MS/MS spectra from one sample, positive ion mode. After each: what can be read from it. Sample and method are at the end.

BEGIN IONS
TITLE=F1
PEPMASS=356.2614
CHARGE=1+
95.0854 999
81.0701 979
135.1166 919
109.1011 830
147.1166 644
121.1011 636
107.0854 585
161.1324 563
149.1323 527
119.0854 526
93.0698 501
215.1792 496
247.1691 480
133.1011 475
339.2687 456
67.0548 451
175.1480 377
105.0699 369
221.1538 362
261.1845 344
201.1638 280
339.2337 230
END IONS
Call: Formula C20H37NO2S ([M+H]+), rings plus double bonds: 3. No structure assigned. RT = 760 s CE 30.
Peaks:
  339.2337 = C20H35O2S+ (loss of NH3)
  221.1538 = C14H21O2+ (loss of C6H17NS)
  175.1480 = C13H19+ (loss of C7H19NO2S)
  161.1324 = C12H17+ (loss of C8H21NO2S)
  149.1323 = C11H17+
  147.1166 = C11H15+
  135.1166 = C10H15+
  121.1011 = C9H13+
  119.0854 = C9H11+
  109.1011 = C8H13+
  107.0854 = C8H11+
  105.0699 = C8H9+
  95.0854 = C7H11+
  93.0698 = C7H9+
  81.0701 = C6H9+
  67.0548 = C5H7+

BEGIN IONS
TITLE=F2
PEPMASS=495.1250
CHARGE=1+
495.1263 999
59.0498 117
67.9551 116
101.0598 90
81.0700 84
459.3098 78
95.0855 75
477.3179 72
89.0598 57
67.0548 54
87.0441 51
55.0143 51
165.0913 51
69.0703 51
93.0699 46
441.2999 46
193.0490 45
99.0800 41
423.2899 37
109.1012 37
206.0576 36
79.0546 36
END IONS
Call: Likely formula C24H24O10 ([M+Na]+, ion C24H24NaO10+). Likely class: Carboxylic acids and derivatives. This ion alone may not settle the call. Confidence 0.91. RT = 762 s CE 30.
Peaks:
  495.1263 = C24H24NaO10+ precursor
  206.0576 = C11H10O4+•
  193.0490 = C10H9O4+
  165.0913 = C10H13O2+
  109.1012 = C8H13+
  101.0598 = C5H9O2+
  99.0800 = C6H11O+
  95.0855 = C7H11+
  93.0699 = C7H9+
  89.0598 = C4H9O2+
  87.0441 = C4H7O2+
  81.0700 = C6H9+
  79.0546 = C6H7+
  69.0703 = C5H9+
  67.0548 = C5H7+
  59.0498 = C3H7O+

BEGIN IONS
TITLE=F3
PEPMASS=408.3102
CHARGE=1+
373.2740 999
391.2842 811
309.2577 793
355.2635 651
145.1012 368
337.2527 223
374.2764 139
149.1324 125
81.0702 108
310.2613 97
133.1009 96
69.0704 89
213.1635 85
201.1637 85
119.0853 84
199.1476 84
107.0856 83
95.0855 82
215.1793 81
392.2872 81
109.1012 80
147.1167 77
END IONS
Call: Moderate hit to 12-Ketolithocholic acid, CC(CCC(=O)O)C1CCC2C3CCC4CC(O)CCC4(C)C3CC(=O)C12C; C24H38O4 as [M+NH4]+. The formula is firmer than the structure. (Lipids and lipid-like molecules / Steroids and steroid derivatives). RT = 762 s CE 30.
Peaks:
  391.2842 = C24H39O4+ (loss of NH3)
  373.2740 = C24H37O3+ (loss of H2O + NH3)
  355.2635 = C24H35O2+ (loss of 2 H2O + NH3)
  337.2527 = C24H33O+ (loss of H9NO3)
  309.2577 = C23H33+ (loss of CH9NO4)
  215.1793 = C16H23+ (loss of C8H19NO4)
  213.1635 = C16H21+ (loss of C8H21NO4)
  201.1637 = C15H21+
  199.1476 = C15H19+
  149.1324 = C11H17+
  147.1167 = C11H15+
  145.1012 = C11H13+
  119.0853 = C9H11+
  109.1012 = C8H13+
  107.0856 = C8H11+
  95.0855 = C7H11+
  81.0702 = C6H9+
  69.0704 = C5H9+

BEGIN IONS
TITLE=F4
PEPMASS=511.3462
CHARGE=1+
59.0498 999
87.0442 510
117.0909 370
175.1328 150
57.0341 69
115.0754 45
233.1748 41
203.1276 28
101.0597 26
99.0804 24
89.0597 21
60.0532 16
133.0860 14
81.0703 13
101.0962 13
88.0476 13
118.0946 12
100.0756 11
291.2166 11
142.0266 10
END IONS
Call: Level 3: related to the [M+H]+ ion of PPG (9), CC(O)COC(C)COC(C)COC(C)COC(C)COC(C)COC(C)COC(C)COC(C)CO, with -C2H6 (-30.0470 Da). Formula C25H50O10, [M+H]+. The link is tentative. RT = 763 s CE 30.
Peaks:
  233.1748 = C12H25O4+
  203.1276 = C10H19O4+
  175.1328 = C9H19O3+
  117.0909 = C6H13O2+
  115.0754 = C6H11O2+
  101.0962 = C6H13O+
  99.0804 = C6H11O+
  87.0442 = C4H7O2+
  59.0498 = C3H7O+
  57.0341 = C3H5O+

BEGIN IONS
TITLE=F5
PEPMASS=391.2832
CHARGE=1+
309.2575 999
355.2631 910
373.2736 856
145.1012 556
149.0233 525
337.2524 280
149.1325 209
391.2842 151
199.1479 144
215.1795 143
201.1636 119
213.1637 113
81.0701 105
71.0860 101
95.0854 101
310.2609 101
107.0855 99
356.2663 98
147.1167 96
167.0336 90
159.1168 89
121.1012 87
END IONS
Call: [M+H]+ of 12-Ketolithocholic acid (C24H38O4); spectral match. CC(CCC(=O)O)C1CCC2C3CCC4CC(O)CCC4(C)C3CC(=O)C12C Co-elutes with F3, which gives this ion as a fragment: possibly formed in the source. RT = 764 s CE 30.
Peaks:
  391.2842 = C24H39O4+ precursor
  373.2736 = C24H37O3+ (loss of H2O)
  355.2631 = C24H35O2+ (loss of 2 H2O)
  337.2524 = C24H33O+ (loss of 3 H2O)
  309.2575 = C23H33+ (loss of CH6O4)
  215.1795 = C16H23+ (loss of C8H16O4)
  213.1637 = C16H21+ (loss of C8H18O4)
  201.1636 = C15H21+ (loss of C9H18O4)
  199.1479 = C15H19+ (loss of C9H20O4)
  159.1168 = C12H15+
  149.1325 = C11H17+
  147.1167 = C11H15+
  145.1012 = C11H13+
  121.1012 = C9H13+
  107.0855 = C8H11+
  95.0854 = C7H11+
  81.0701 = C6H9+

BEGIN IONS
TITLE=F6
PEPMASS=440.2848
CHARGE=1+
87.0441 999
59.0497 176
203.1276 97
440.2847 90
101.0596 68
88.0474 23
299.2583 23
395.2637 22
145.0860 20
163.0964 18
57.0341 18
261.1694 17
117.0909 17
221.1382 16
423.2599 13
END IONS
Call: Formula C20H38O9 ([M+NH4]+), rings plus double bonds: 2. No structure assigned. RT = 766 s CE 30.
Peaks:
  440.2847 = C20H42NO9+ precursor
  203.1276 = C10H19O4+
  101.0596 = C5H9O2+
  87.0441 = C4H7O2+
  59.0497 = C3H7O+

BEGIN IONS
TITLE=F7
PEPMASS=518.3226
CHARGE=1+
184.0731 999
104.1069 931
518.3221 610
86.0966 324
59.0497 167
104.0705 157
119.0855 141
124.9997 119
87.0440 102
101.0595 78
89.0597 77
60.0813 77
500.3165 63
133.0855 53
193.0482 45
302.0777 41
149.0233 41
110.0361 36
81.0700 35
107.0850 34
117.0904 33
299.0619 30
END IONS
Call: Lipid: LPC 18:3 (C26H48NO7P, [M+H]+). RT = 767 s CE 30.
Peaks:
  518.3221 = C26H49NO7P+ precursor
  184.0731 = C5H15NO4P+
  149.0233 = C8H5O3+
  124.9997 = C2H6O4P+
  119.0855 = C9H11+
  104.1069 = C5H14NO+
  104.0705 = C4H10NO2+
  101.0595 = C5H9O2+
  87.0440 = C4H7O2+
  86.0966 = C5H12N+
  60.0813 = C3H10N+
  59.0497 = C3H7O+

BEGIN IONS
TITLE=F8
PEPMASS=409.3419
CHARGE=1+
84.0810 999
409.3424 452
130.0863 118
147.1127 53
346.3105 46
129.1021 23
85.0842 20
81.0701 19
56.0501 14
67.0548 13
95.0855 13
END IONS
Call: Likely formula C24H44N2O3 ([M+H]+, ion C24H45N2O3+). Likely class: Carboxylic acids and derivatives. Confidence 0.99. RT = 768 s CE 30.
Peaks:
  409.3424 = C24H45N2O3+ precursor
  346.3105 = C23H40NO+ (loss of CH5NO2)
  147.1127 = C6H15N2O2+
  130.0863 = C6H12NO2+
  84.0810 = C5H10N+

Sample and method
MS platform: Thermo Scientific Q Exactive Plus
